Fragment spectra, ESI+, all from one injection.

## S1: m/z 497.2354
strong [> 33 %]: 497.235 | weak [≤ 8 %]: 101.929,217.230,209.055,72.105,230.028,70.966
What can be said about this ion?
Not annotated. Elutes at 485 s. CE 35.

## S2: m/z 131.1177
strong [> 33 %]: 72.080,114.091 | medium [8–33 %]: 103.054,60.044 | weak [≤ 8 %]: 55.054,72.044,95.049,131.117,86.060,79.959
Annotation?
N-acetylputrescine, C6H14N2O, [M+H]+, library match (level 2). SMILES CC(=O)NCCCCN Isomers are not excluded. (Organic acids and derivatives / Carboximidic acids and derivatives). Elutes at 488 s. CE 35.
Assigned peaks: 131.117 precursor | 114.091 C6H12NO+ loss of NH3 | 72.080 C4H10N+ loss of C2H5NO | 72.044 C3H6NO+ loss of C3H9N | 60.044 C2H6NO+ loss of C4H9N | 55.054 C4H7+ loss of C2H8N2O

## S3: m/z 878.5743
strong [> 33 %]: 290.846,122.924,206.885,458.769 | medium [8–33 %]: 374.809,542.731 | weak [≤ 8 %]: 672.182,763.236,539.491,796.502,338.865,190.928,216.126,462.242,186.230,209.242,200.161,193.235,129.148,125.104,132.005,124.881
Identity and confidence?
Not annotated. Elutes at 488 s. CE 35.

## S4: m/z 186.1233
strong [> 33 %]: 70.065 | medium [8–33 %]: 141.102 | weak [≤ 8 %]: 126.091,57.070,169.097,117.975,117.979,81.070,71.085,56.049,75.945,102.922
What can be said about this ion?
No confident match or formula. Elutes at 499 s. CE 35.

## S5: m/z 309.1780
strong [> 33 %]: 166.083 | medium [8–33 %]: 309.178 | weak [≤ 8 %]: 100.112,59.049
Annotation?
Composition C14H26N2NaO4+; not identified further. This ion alone may not settle the call. Elutes at 502 s. CE 35.
Assigned peaks: 309.178 precursor | 166.083 C7H13NNaO2+ loss of C7H13NO2

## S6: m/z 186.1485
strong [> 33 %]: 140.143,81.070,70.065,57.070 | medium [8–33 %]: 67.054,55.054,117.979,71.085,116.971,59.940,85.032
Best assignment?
Composition C10H20NO2+; not identified further. Elutes at 503 s. CE 35.
Assigned peaks: 140.143 C9H18N+ loss of CH2O2 | 81.070 C6H9+ loss of C4H11NO2 | 71.085 C5H11+ loss of C5H9NO2 | 70.065 C4H8N+ loss of C6H12O2 | 67.054 C5H7+ loss of C5H13NO2 | 57.070 C4H9+ loss of C6H11NO2 | 55.054 C4H7+ loss of C6H13NO2

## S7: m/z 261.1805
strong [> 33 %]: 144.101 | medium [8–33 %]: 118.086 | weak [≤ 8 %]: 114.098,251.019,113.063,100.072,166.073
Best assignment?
Composition C12H25N2O4+; not identified further. Elutes at 505 s. CE 35.
Assigned peaks: 144.101 C7H14NO2+ loss of C5H11NO2 | 118.086 C5H12NO2+ loss of C7H13NO2

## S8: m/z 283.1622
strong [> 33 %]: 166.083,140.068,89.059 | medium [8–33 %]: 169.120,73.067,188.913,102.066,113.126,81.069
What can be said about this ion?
Composition C12H24N2NaO4+; not identified further. This ion alone may not settle the call. Elutes at 508 s. CE 35.
Assigned peaks: 169.120 C8H18NaO2+ loss of C4H6N2O2 | 166.083 C7H13NNaO2+ loss of C5H11NO2 | 140.068 C5H11NNaO2+ loss of C7H13NO2 | 89.059 C4H9O2+ loss of C8H15N2NaO2 | 81.069 C6H9+

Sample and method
Source: Homo sapiens
Acquired on: Obitrap ID-X Tribrid
Sample metadata: material: tibial bone; decomposition stage: Skeletonised; time: 872 days post-mortem; method: HILIC, positive ESI, metabolomics; clinical group: deceased body donor
Dataset: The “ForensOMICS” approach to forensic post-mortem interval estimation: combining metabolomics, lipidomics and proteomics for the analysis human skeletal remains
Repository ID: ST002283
